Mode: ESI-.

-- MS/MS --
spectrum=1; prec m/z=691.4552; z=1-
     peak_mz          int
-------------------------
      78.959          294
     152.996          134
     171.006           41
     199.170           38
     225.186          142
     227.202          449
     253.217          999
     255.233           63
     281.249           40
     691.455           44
Fragments are those of a phosphatidylglycerol (or its isomer BMP). Mass fits PG 14:0_16:1, C36H69O10P, as [M-H]-. Eluted at 0.8 min. Energy setting: 77.
Peak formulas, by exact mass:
  m/z 78.959 O3P-
  m/z 152.996 C3H6O5P-
  m/z 171.006 C3H8O6P-
  m/z 225.186 C14H25O2-
  m/z 227.202 C14H27O2-
  m/z 253.217 C16H29O2-
  m/z 255.233 C16H31O2-
  m/z 281.249 C18H33O2-
  m/z 691.455 C36H68O10P- (precursor)

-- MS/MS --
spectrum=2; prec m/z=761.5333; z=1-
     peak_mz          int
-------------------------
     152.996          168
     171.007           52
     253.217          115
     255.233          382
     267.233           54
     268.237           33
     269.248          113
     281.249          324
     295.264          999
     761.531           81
phosphatidylglycerol (or its isomer BMP); PG 16:0_19:1; C41H79O10P; [M-H]-. Eluted at 0.8 min. Energy setting: 77.
Peak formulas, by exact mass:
  m/z 152.996 C3H6O5P-
  m/z 171.007 C3H8O6P-
  m/z 253.217 C16H29O2-
  m/z 255.233 C16H31O2-
  m/z 267.233 C17H31O2-
  m/z 269.248 C17H33O2-
  m/z 281.249 C18H33O2-
  m/z 295.264 C19H35O2-
  m/z 761.531 C41H78O10P- (precursor)

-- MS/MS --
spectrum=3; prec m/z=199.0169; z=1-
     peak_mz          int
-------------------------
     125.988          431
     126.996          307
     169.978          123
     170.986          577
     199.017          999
Likely formula C9H9ClO3 ([M-H]-, ion C9H8ClO3-). (p = 0.98). Eluted at 0.8 min. Energy setting: 77.
Peak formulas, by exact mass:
  m/z 125.988 C6H3ClO-•
  m/z 126.996 C6H4ClO- loss of C3H4O2
  m/z 169.978 C7H3ClO3-•
  m/z 170.986 C7H4ClO3- loss of C2H4
  m/z 199.017 C9H8ClO3- (precursor)

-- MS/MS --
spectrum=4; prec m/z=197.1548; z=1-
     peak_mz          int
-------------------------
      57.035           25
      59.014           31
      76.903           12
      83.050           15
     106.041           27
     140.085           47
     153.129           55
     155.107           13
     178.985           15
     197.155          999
Likely formula C12H22O2 ([M-H]-, ion C12H21O2-). (p = 0.97). Eluted at 0.8 min. Energy setting: 77.
Peak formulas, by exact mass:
  m/z 57.035 C3H5O- loss of C9H16O
  m/z 59.014 C2H3O2- loss of C10H18
  m/z 83.050 C5H7O- loss of C7H14O
  m/z 153.129 C10H17O- loss of C2H4O
  m/z 155.107 C9H15O2- loss of C3H6
  m/z 197.155 C12H21O2- (precursor)

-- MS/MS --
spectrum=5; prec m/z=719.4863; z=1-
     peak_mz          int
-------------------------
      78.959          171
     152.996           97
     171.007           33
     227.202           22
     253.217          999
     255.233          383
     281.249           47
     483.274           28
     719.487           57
Level 3: PG 16:0_16:1 | C38H73O10P | [M-H]-. Eluted at 0.8 min. Energy setting: 77.
Peak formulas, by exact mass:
  m/z 78.959 O3P-
  m/z 152.996 C3H6O5P-
  m/z 253.217 C16H29O2-
  m/z 255.233 C16H31O2-
  m/z 281.249 C18H33O2-
  m/z 719.487 C38H72O10P- (precursor)

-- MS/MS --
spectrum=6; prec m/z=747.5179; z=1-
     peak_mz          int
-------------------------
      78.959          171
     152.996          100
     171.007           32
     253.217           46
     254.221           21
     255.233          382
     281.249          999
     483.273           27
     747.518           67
Level 3: PG 16:0_18:1 | C40H77O10P | [M-H]-. Eluted at 0.8 min. Energy setting: 77.
Peak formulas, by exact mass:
  m/z 78.959 O3P-
  m/z 152.996 C3H6O5P-
  m/z 253.217 C16H29O2-
  m/z 255.233 C16H31O2-
  m/z 281.249 C18H33O2-
  m/z 747.518 C40H76O10P- (precursor)

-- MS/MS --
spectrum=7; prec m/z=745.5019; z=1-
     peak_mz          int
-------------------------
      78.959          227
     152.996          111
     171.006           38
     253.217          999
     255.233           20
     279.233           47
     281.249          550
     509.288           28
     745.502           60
Fragments are those of a phosphatidylglycerol (or its isomer BMP). Mass fits PG 16:1_18:1, C40H75O10P, as [M-H]-. Eluted at 0.8 min. Energy setting: 77.
Peak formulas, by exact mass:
  m/z 78.959 O3P-
  m/z 152.996 C3H6O5P-
  m/z 253.217 C16H29O2-
  m/z 279.233 C18H31O2-
  m/z 281.249 C18H33O2-
  m/z 745.502 C40H74O10P- (precursor)

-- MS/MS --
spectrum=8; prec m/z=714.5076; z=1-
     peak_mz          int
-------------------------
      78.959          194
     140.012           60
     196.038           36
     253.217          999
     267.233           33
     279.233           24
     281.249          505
Level 3: PE 16:1_18:1 | C39H74NO8P | [M-H]-. Eluted at 0.9 min. Energy setting: 77.
Peak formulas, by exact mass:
  m/z 78.959 O3P-
  m/z 140.012 C2H7NO4P-
  m/z 253.217 C16H29O2-
  m/z 281.249 C18H33O2-

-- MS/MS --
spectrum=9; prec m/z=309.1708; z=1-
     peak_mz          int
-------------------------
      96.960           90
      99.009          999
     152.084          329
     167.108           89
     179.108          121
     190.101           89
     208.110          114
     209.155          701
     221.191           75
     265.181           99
Composition C17H25O5-; not identified further. (p = 1.00). Eluted at 0.9 min. Energy setting: 77.
Peak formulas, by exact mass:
  m/z 99.009 C4H3O3-
  m/z 152.084 C9H12O2-•
  m/z 167.108 C10H15O2- loss of C7H10O3
  m/z 179.108 C11H15O2- loss of C6H10O3
  m/z 208.110 C12H16O3-•
  m/z 209.155 C13H21O2- loss of C4H4O3
  m/z 221.191 C15H25O- loss of C2O4
  m/z 265.181 C16H25O3- loss of CO2

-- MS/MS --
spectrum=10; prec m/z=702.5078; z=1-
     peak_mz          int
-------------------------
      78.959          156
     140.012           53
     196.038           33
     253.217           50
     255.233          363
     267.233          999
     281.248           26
Head-group and chain ions give phosphatidylethanolamine: PE 16:0_17:1, C38H74NO8P, [M-H]-. Double-bond positions are not determined. Eluted at 0.9 min. Energy setting: 77.
Peak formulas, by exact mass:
  m/z 78.959 O3P-
  m/z 140.012 C2H7NO4P-
  m/z 253.217 C16H29O2-
  m/z 255.233 C16H31O2-
  m/z 267.233 C17H31O2-

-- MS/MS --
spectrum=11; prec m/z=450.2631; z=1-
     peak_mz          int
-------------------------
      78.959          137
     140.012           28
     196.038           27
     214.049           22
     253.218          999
Fragments are those of a lysophosphatidylethanolamine. Mass fits LPE 16:1, C21H42NO7P, as [M-H]-. Eluted at 0.9 min. Energy setting: 77.
Peak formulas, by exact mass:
  m/z 78.959 O3P-
  m/z 253.218 C16H29O2- loss of C5H12NO5P

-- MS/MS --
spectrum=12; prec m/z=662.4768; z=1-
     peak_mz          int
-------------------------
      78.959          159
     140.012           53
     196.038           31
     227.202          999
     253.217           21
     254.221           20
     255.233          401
[M-H]- of PE 14:0_16:0, C35H70NO8P (rule-based lipid annotation). The spectrum gives chain length, not branching or attachment site. Eluted at 0.9 min. Energy setting: 77.
Peak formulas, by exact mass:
  m/z 78.959 O3P-
  m/z 140.012 C2H7NO4P-
  m/z 227.202 C14H27O2-
  m/z 255.233 C16H31O2-

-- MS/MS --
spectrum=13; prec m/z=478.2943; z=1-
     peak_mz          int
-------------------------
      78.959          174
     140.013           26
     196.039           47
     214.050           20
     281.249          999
[M-H]- of LPE 18:1, C23H46NO7P (rule-based lipid annotation). Eluted at 0.9 min. Energy setting: 77.
Peak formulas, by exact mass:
  m/z 78.959 O3P-
  m/z 196.039 C5H11NO5P-
  m/z 281.249 C18H33O2- loss of C5H12NO5P

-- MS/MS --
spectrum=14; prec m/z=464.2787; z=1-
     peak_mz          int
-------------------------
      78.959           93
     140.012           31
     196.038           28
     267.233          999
[M-H]- of LPE 17:1, C22H44NO7P (rule-based lipid annotation). Eluted at 0.9 min. Energy setting: 77.
Peak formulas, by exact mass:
  m/z 78.959 O3P-
  m/z 267.233 C17H31O2- loss of C5H12NO5P

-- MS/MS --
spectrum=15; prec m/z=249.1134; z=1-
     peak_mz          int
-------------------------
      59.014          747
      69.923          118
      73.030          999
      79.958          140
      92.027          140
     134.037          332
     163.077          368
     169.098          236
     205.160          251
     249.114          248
Likely formula C14H18O4 ([M-H]-, ion C14H17O4-). (p = 0.97). Eluted at 0.9 min. Energy setting: 77.
Structure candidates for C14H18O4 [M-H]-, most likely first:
  CCOc1ccc(C(=O)CCC(C)C(=O)O)cc1 (in silico) 13%
  other 87%
Peak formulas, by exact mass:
  m/z 59.014 C2H3O2- loss of C12H14O2
  m/z 73.030 C3H5O2- loss of C11H12O2
  m/z 92.027 C6H4O-•
  m/z 134.037 C8H6O2-•
  m/z 163.077 C10H11O2- loss of C4H6O2
  m/z 249.114 C14H17O4- (precursor)

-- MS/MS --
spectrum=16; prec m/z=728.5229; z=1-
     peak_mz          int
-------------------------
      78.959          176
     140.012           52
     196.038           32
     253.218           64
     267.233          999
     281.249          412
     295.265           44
Level 3: PE 17:1_18:1 | C40H76NO8P | [M-H]-. Eluted at 0.9 min. Energy setting: 77.
Peak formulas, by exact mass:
  m/z 78.959 O3P-
  m/z 140.012 C2H7NO4P-
  m/z 253.218 C16H29O2-
  m/z 267.233 C17H31O2-
  m/z 281.249 C18H33O2-
  m/z 295.265 C19H35O2-

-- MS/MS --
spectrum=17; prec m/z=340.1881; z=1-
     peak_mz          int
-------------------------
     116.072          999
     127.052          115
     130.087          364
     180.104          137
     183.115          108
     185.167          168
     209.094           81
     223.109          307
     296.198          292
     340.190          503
Composition C16H26N3O5-; not identified further. (p = 0.99). Eluted at 0.9 min. Energy setting: 77.
Peak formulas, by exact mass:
  m/z 116.072 C5H10NO2-
  m/z 127.052 C5H7N2O2-
  m/z 130.087 C6H12NO2-
  m/z 180.104 C10H14NO2- loss of C6H12N2O3
  m/z 183.115 C9H15N2O2- loss of C7H11NO3
  m/z 209.094 C10H13N2O3- loss of C6H13NO2
  m/z 223.109 C11H15N2O3- loss of C5H11NO2
  m/z 296.198 C15H26N3O3- loss of CO2
  m/z 340.190 C16H26N3O5- (precursor)

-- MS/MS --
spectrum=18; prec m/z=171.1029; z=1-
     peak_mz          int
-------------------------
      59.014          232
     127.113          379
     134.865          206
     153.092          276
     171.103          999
Composition C9H15O3-; not identified further. (p = 0.99). Eluted at 1.1 min. Energy setting: 77.
Peak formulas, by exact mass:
  m/z 59.014 C2H3O2- loss of C7H12O
  m/z 127.113 C8H15O- loss of CO2
  m/z 153.092 C9H13O2- loss of H2O
  m/z 171.103 C9H15O3- (precursor)

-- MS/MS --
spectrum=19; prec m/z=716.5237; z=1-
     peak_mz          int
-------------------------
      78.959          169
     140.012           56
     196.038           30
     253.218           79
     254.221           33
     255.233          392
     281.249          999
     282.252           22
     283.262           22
Fragments are those of a phosphatidylethanolamine. Mass fits PE 16:0_18:1, C39H76NO8P, as [M-H]-. Eluted at 1.3 min. Energy setting: 77.
Peak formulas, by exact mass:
  m/z 78.959 O3P-
  m/z 140.012 C2H7NO4P-
  m/z 253.218 C16H29O2-
  m/z 255.233 C16H31O2-
  m/z 281.249 C18H33O2-

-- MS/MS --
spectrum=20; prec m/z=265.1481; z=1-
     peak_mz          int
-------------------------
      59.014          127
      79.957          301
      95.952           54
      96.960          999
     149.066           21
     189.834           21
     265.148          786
Dodecyl sulfate, CCCCCCCCCCCCOS(=O)(=O)O or a close isomer (C12H26O4S, [M-H]-). Class: Organic sulfuric acids and derivatives. (p = 0.91). Eluted at 1.3 min. Energy setting: 77.
Structure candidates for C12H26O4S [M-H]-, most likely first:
  Dodecyl sulfate, CCCCCCCCCCCCOS(=O)(=O)O 91%
  other 9%
Peak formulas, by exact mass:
  m/z 59.014 C2H3O2-
  m/z 96.960 HO4S- loss of C12H24
  m/z 265.148 C12H25O4S- (precursor)

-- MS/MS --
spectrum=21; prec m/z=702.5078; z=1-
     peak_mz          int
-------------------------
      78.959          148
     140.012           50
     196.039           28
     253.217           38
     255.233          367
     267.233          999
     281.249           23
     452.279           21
Fragments are those of a phosphatidylethanolamine. Mass fits PE 16:0_17:1, C38H74NO8P, as [M-H]-. Eluted at 1.3 min. Energy setting: 77.
Peak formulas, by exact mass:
  m/z 78.959 O3P-
  m/z 140.012 C2H7NO4P-
  m/z 255.233 C16H31O2-
  m/z 267.233 C17H31O2-

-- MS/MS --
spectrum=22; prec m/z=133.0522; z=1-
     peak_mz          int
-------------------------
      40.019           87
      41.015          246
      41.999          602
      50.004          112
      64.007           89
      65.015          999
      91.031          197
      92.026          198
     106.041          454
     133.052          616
Composition C6H5N4-; not identified further. (p = 1.00). Eluted at 1.3 min. Energy setting: 77.
Peak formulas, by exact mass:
  m/z 40.019 C2H2N- loss of C4H3N3
  m/z 50.004 C3N- loss of C3H5N3
  m/z 65.015 C3HN2- loss of C3H4N2
  m/z 91.031 C5H3N2- loss of CH2N2
  m/z 92.026 C4H2N3- loss of C2H3N
  m/z 106.041 C5H4N3- loss of HCN
  m/z 133.052 C6H5N4- (precursor)

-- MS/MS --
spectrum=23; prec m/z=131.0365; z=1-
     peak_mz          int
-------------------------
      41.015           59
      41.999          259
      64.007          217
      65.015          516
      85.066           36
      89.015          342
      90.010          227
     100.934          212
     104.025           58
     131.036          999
Composition C6H3N4-; not identified further. (p = 1.00). Eluted at 1.3 min. Energy setting: 77.
Peak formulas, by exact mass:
  m/z 64.007 C3N2-•
  m/z 65.015 C3HN2- loss of C3H2N2
  m/z 90.010 C4N3- loss of C2H3N
  m/z 131.036 C6H3N4- (precursor)

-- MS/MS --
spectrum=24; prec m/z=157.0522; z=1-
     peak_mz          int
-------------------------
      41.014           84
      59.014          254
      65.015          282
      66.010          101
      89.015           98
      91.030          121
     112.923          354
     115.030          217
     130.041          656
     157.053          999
Likely formula C8H6N4 ([M-H]-, ion C8H5N4-). (p = 0.95). Eluted at 1.3 min. Energy setting: 77.
Structure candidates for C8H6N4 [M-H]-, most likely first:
  [3-(cyanoamino)phenyl]cyanamide, N#CNc1cccc(NC#N)c1 34%
  1H-benzimidazol-2-ylcyanamide, N#CNc1nc2ccccc2[nH]1 11%
  2-amino-3H-benzimidazole-5-carbonitrile, N#Cc1ccc2nc(N)[nH]c2c1 4%
  [2-(cyanoamino)phenyl]cyanamide, N#CNc1ccccc1NC#N 4%
  other 47%
Peak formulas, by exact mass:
  m/z 65.015 C3HN2- loss of C5H4N2
  m/z 91.030 C5H3N2- loss of C3H2N2
  m/z 130.041 C7H4N3- loss of HCN
  m/z 157.053 C8H5N4- (precursor)

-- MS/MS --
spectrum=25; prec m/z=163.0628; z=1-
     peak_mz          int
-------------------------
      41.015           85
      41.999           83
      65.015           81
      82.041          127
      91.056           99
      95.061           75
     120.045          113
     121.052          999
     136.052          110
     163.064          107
Likely formula C7H8N4O ([M-H]-, ion C7H7N4O-). (p = 0.97). Eluted at 1.3 min. Energy setting: 77.
Structure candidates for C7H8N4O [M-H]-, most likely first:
  2,5-dimethyl-1H-[1,2,4]triazolo[1,5-a]pyrimidin-7-one, Cc1cc(=O)n2[nH]c(C)nc2n1 14%
  2-amino-5-methyl-6H-pyrazolo[1,5-a]pyrimidin-7-one, CC1=Nc2cc(N)nn2C(=O)C1 3%
  other 83%
Peak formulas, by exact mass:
  m/z 41.999 CNO- loss of C6H7N3
  m/z 65.015 C3HN2- loss of C4H6N2O
  m/z 82.041 C3H4N3- loss of C4H3NO
  m/z 95.061 C5H7N2- loss of C2N2O
  m/z 121.052 C5H5N4- loss of C2H2O
  m/z 136.052 C6H6N3O- loss of HCN
  m/z 163.064 C7H7N4O- (precursor)

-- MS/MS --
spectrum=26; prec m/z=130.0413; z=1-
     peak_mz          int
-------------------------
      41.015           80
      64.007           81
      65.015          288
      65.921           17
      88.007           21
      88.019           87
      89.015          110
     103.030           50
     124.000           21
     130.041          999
Composition C7H4N3-; not identified further. (p = 1.00). Eluted at 1.3 min. Energy setting: 77.
Peak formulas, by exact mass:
  m/z 64.007 C3N2-•
  m/z 65.015 C3HN2- loss of C4H3N
  m/z 130.041 C7H4N3- (precursor)

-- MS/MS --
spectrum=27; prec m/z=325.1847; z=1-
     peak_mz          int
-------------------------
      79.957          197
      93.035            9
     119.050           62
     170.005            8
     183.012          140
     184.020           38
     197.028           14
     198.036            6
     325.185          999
Likely formula C18H30O3S ([M-H]-, ion C18H29O3S-). (p = 0.99). Eluted at 1.4 min. Energy setting: 77.
Structure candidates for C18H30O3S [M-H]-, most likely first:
  4-dodecan-3-ylbenzenesulfonic acid, CCCCCCCCCC(CC)c1ccc(S(=O)(=O)O)cc1 14%
  2-dodecan-3-ylbenzenesulfonic acid, CCCCCCCCCC(CC)c1ccccc1S(=O)(=O)O 5%
  4-dodecan-2-ylbenzenesulfonic acid, CCCCCCCCCCC(C)c1ccc(S(=O)(=O)O)cc1 5%
  other 76%
Peak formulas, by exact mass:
  m/z 93.035 C6H5O-
  m/z 119.050 C8H7O-
  m/z 183.012 C8H7O3S- loss of C10H22
  m/z 184.020 C8H8O3S-•
  m/z 197.028 C9H9O3S- loss of C9H20
  m/z 325.185 C18H29O3S- (precursor)

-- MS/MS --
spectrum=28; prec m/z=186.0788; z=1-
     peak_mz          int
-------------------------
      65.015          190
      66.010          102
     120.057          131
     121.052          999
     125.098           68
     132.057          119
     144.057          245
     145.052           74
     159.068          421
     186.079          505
Composition C9H8N5-; not identified further. (p = 1.00). Eluted at 1.4 min. Energy setting: 77.
Peak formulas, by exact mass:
  m/z 65.015 C3HN2- loss of C6H7N3
  m/z 120.057 C6H6N3- loss of C3H2N2
  m/z 121.052 C5H5N4- loss of C4H3N
  m/z 132.057 C7H6N3- loss of C2H2N2
  m/z 144.057 C8H6N3- loss of CH2N2
  m/z 145.052 C7H5N4- loss of C2H3N
  m/z 159.068 C8H7N4- loss of HCN
  m/z 186.079 C9H8N5- (precursor)

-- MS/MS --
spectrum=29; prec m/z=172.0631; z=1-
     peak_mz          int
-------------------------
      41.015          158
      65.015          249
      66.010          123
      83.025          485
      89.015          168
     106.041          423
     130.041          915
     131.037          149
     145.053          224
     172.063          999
Likely formula C8H7N5 ([M-H]-, ion C8H6N5-). (p = 0.97). Eluted at 1.4 min. Energy setting: 77.
Structure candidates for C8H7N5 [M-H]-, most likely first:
  2,6-diamino-4-methylpyridine-3,5-dicarbonitrile, Cc1c(C#N)c(N)nc(N)c1C#N 19%
  other 81%
Peak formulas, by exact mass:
  m/z 65.015 C3HN2- loss of C5H5N3
  m/z 106.041 C5H4N3- loss of C3H2N2
  m/z 130.041 C7H4N3- loss of CH2N2
  m/z 145.053 C7H5N4- loss of HCN
  m/z 172.063 C8H6N5- (precursor)

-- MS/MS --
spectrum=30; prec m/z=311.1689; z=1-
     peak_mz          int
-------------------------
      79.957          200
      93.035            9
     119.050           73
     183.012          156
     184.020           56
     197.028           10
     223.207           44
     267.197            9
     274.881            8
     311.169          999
Likely formula C17H28O3S ([M-H]-, ion C17H27O3S-). Class: Benzene and substituted derivatives. (p = 0.99). Eluted at 1.4 min. Energy setting: 77.
Structure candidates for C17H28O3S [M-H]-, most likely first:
  4-undecan-3-ylbenzenesulfonic acid, CCCCCCCCC(CC)c1ccc(S(=O)(=O)O)cc1 8%
  4-undecan-2-ylbenzenesulfonic acid, CCCCCCCCCC(C)c1ccc(S(=O)(=O)O)cc1 8%
  other 84%
Peak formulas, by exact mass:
  m/z 93.035 C6H5O-
  m/z 119.050 C8H7O- loss of C9H20O2S
  m/z 183.012 C8H7O3S- loss of C9H20
  m/z 184.020 C8H8O3S-•
  m/z 197.028 C9H9O3S- loss of C8H18
  m/z 223.207 C15H27O- loss of C2O2S
  m/z 267.197 C16H27O3- loss of CS
  m/z 311.169 C17H27O3S- (precursor)

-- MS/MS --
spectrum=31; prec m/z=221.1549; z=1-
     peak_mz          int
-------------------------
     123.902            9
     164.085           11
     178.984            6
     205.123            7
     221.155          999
Composition C14H21O2-; not identified further. Class: Benzene and substituted derivatives. May be an in-source fragment. (p = 1.00). Eluted at 1.4 min. Energy setting: 77.
Peak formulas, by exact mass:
  m/z 164.085 C10H12O2-•
  m/z 205.123 C13H17O2- loss of CH4
  m/z 221.155 C14H21O2- (precursor)

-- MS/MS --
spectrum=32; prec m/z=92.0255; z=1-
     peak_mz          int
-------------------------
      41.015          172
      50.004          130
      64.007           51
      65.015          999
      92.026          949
Likely formula C4H3N3 ([M-H]-, ion C4H2N3-). (p = 0.99). Eluted at 1.4 min. Energy setting: 77.
Peak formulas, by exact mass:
  m/z 50.004 C3N- loss of CH2N2
  m/z 65.015 C3HN2- loss of HCN
  m/z 92.026 C4H2N3- (precursor)

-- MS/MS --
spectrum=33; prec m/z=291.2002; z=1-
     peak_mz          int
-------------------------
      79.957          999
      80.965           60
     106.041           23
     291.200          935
Likely formula C15H32O3S ([M-H]-, ion C15H31O3S-). Class: Organic sulfonic acids and derivatives. (p = 0.99). Eluted at 1.4 min. Energy setting: 77.
Structure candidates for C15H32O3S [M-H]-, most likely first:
  pentadecane-1-sulfonic acid, CCCCCCCCCCCCCCCS(=O)(=O)O 29%
  other 71%
Peak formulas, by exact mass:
  m/z 80.965 HO3S-
  m/z 291.200 C15H31O3S- (precursor)

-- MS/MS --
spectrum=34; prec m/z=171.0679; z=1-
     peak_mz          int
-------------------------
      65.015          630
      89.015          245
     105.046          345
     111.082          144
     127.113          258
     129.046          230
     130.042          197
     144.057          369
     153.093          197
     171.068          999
Likely formula C9H8N4 ([M-H]-, ion C9H7N4-). (p = 0.96). Eluted at 1.4 min. Energy setting: 77.
Structure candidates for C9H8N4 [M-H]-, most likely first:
  2-amino-4,6-dimethylpyridine-3,5-dicarbonitrile, Cc1nc(N)c(C#N)c(C)c1C#N 46%
  3,3-bis(cyanomethyl)pentanedinitrile, N#CCC(CC#N)(CC#N)CC#N 3%
  other 51%
Peak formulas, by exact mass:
  m/z 65.015 C3HN2- loss of C6H6N2
  m/z 105.046 C6H5N2- loss of C3H2N2
  m/z 129.046 C8H5N2- loss of CH2N2
  m/z 130.042 C7H4N3- loss of C2H3N
  m/z 144.057 C8H6N3- loss of HCN
  m/z 171.068 C9H7N4- (precursor)

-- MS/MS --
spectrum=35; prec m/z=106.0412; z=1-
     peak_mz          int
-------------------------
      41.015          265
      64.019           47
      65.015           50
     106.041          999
Likely formula C5H5N3 ([M-H]-, ion C5H4N3-). (p = 0.90). Eluted at 1.5 min. Energy setting: 77.
Structure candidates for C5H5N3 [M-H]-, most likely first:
  5-ethynyl-1H-imidazol-2-amine, C#Cc1cnc(N)[nH]1 11%
  CC(CC#N)=NC#N (in silico) 4%
  other 85%
Peak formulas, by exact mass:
  m/z 64.019 C4H2N- loss of CH2N2
  m/z 65.015 C3HN2- loss of C2H3N
  m/z 106.041 C5H4N3- (precursor)

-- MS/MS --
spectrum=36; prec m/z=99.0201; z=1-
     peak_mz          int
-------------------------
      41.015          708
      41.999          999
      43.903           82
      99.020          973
Composition C3H3N2O2-; not identified further. (p = 1.00). Eluted at 1.5 min. Energy setting: 77.
Structure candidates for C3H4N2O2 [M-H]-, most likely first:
  Hydantoin, O=C1CNC(=O)N1 41%
  6-oxa-1,4-diazabicyclo[3.1.0]hex-2-en-5-ol, OC12NC=CN1O2 5%
  other 54%
Peak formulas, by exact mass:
  m/z 41.999 CNO- loss of C2H3NO
  m/z 99.020 C3H3N2O2- (precursor)

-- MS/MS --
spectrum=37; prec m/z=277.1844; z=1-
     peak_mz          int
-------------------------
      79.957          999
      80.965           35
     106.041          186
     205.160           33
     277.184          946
Likely formula C14H30O3S ([M-H]-, ion C14H29O3S-). Class: Organic sulfonic acids and derivatives. (p = 0.97). Eluted at 1.5 min. Energy setting: 77.
Structure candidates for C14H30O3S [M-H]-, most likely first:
  tetradecane-1-sulfonic acid, CCCCCCCCCCCCCCS(=O)(=O)O 46%
  tetradecane-6-sulfonic acid, CCCCCCCCC(CCCCC)S(=O)(=O)O 3%
  tetradecane-5-sulfonic acid, CCCCCCCCCC(CCCC)S(=O)(=O)O 3%
  other 48%

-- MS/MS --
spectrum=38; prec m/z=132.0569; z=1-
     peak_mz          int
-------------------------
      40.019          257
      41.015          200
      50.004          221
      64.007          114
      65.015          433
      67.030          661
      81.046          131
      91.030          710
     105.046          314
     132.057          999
Composition C7H6N3-; not identified further. (p = 1.00). Eluted at 1.5 min. Energy setting: 77.
Peak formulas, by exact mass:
  m/z 40.019 C2H2N- loss of C5H4N2
  m/z 50.004 C3N- loss of C4H6N2
  m/z 64.007 C3N2-•
  m/z 65.015 C3HN2- loss of C4H5N
  m/z 67.030 C3H3N2- loss of C4H3N
  m/z 91.030 C5H3N2- loss of C2H3N
  m/z 105.046 C6H5N2- loss of HCN
  m/z 132.057 C7H6N3- (precursor)

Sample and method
Instrument: Thermo Orbitrap Exploris 240
Run type: pooled QC
Run details: material: Bacterial cells
Dataset: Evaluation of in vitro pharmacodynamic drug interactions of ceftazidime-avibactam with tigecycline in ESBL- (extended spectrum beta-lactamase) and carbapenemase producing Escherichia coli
